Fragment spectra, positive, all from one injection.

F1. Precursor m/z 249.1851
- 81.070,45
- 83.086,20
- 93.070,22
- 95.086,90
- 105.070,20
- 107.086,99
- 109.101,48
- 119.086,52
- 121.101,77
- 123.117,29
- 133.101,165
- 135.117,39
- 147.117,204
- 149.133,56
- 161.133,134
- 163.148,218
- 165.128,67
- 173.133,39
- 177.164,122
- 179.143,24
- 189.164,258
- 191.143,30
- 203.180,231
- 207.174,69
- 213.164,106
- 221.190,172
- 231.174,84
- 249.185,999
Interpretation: Ion formula C16H25O2+; adduct and structure open. Confidence 1.00. It comes off at 546 s.
Peaks:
81.070 = C6H9+
83.086 = C6H11+
93.070 = C7H9+
95.086 = C7H11+
105.070 = C8H9+
107.086 = C8H11+
109.101 = C8H13+
119.086 = C9H11+
121.101 = C9H13+
123.117 = C9H15+
133.101 = C10H13+
135.117 = C10H15+
147.117 = C11H15+
149.133 = C11H17+
161.133 = C12H17+ (C4H8O2 lost)
163.148 = C12H19+ (C4H6O2 lost)
165.128 = C11H17O+ (C5H8O lost)
173.133 = C13H17+ (C3H8O2 lost)
177.164 = C13H21+ (C3H4O2 lost)
179.143 = C12H19O+ (C4H6O lost)
189.164 = C14H21+ (C2H4O2 lost)
191.143 = C13H19O+ (C3H6O lost)
203.180 = C15H23+ (CH2O2 lost)
207.174 = C14H23O+ (C2H2O lost)
213.164 = C16H21+ (2 H2O lost)
221.190 = C15H25O+ (CO lost)
231.174 = C16H23O+ (H2O lost)
249.185 = precursor

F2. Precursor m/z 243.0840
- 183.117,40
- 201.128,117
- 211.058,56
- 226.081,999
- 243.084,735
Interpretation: C15H15OS+; most likely C15H14OS as [M+H]+. No structure assigned. Confidence 0.90. It comes off at 551 s.
Possible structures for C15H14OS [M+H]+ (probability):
9,9-dimethylthioxanthene 10-oxide, CC1(C)c2ccccc2S(=O)c2ccccc21 (10%)
2,7-dimethyl-9H-thioxanthene 10-oxide, Cc1ccc2c(c1)Cc1cc(C)ccc1S2=O (7%)
2-ethyl-8-methyldibenzothiophene 5-oxide, CCc1ccc2c(c1)-c1cc(C)ccc1S2=O (4%)
1,2-dimethyl-9H-thioxanthene 10-oxide, Cc1ccc2c(c1C)Cc1ccccc1S2=O (4%)
none of these (75%)
Peaks:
183.117 = C14H15+ (COS lost)
211.058 = C14H11S+ (CH4O lost)
226.081 = C15H14S+•
243.084 = precursor

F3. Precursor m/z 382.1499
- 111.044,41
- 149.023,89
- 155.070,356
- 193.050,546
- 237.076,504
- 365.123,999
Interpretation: C18H24NO8+; most likely C18H20O8 as [M+NH4]+. No structure assigned. Likely class: Carboxylic acids and derivatives. Confidence 0.94. It comes off at 551 s.
Possible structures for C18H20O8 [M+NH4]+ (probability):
O=C1CCCCC(=O)OCCOC(=O)c2cccc(c2)C(=O)OCCO1 (15%)
O=C1CCCCC(=O)OCCOC(=O)c2ccccc2C(=O)OCCO1 (in silico) (5%)
O=C1CCCCC(=O)OCCOC(=O)c2ccc(cc2)C(=O)OCCO1 (in silico) (3%)
none of these (77%)
Peaks:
111.044 = C6H7O2+
149.023 = C8H5O3+
155.070 = C8H11O3+
193.050 = C10H9O4+
237.076 = C12H13O5+
365.123 = C18H21O8+ (NH3 lost)

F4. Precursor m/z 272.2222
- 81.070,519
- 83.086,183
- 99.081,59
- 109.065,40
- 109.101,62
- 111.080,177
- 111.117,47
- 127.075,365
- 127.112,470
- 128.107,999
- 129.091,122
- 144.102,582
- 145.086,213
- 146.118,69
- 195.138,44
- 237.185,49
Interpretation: Ion formula C15H30NO3+; adduct and structure open. Confidence 1.00. It comes off at 553 s.
Peaks:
81.070 = C6H9+
83.086 = C6H11+
99.081 = C6H11O+
109.065 = C7H9O+
109.101 = C8H13+
111.080 = C7H11O+
111.117 = C8H15+
127.075 = C7H11O2+
127.112 = C8H15O+
129.091 = C7H13O2+
145.086 = C7H13O3+
195.138 = C12H19O2+ (C3H11NO lost)
237.185 = C15H25O2+ (H2O + NH3 lost)

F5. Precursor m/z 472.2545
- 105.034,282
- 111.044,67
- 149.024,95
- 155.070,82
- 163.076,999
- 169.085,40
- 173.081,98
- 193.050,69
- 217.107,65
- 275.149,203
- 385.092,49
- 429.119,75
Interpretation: C23H38NO9+; most likely C23H34O9 as [M+NH4]+. No structure assigned. Likely class: Benzene and substituted derivatives. Confidence 0.95. It comes off at 558 s.
Peaks:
105.034 = C7H5O+
111.044 = C6H7O2+
149.024 = C8H5O3+
155.070 = C8H11O3+
163.076 = C10H11O2+
169.085 = C9H13O3+
173.081 = C8H13O4+
193.050 = C10H9O4+
217.107 = C10H17O5+
275.149 = C13H23O6+

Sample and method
Source given for the study: environmental samples
Acquired on: Q Exactive
Study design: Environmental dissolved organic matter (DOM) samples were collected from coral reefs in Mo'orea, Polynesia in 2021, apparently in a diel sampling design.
Setting: coral reef
Material: reef water dissolved organic matter
Study: Moorea2021 Diel PearlJam Recharge
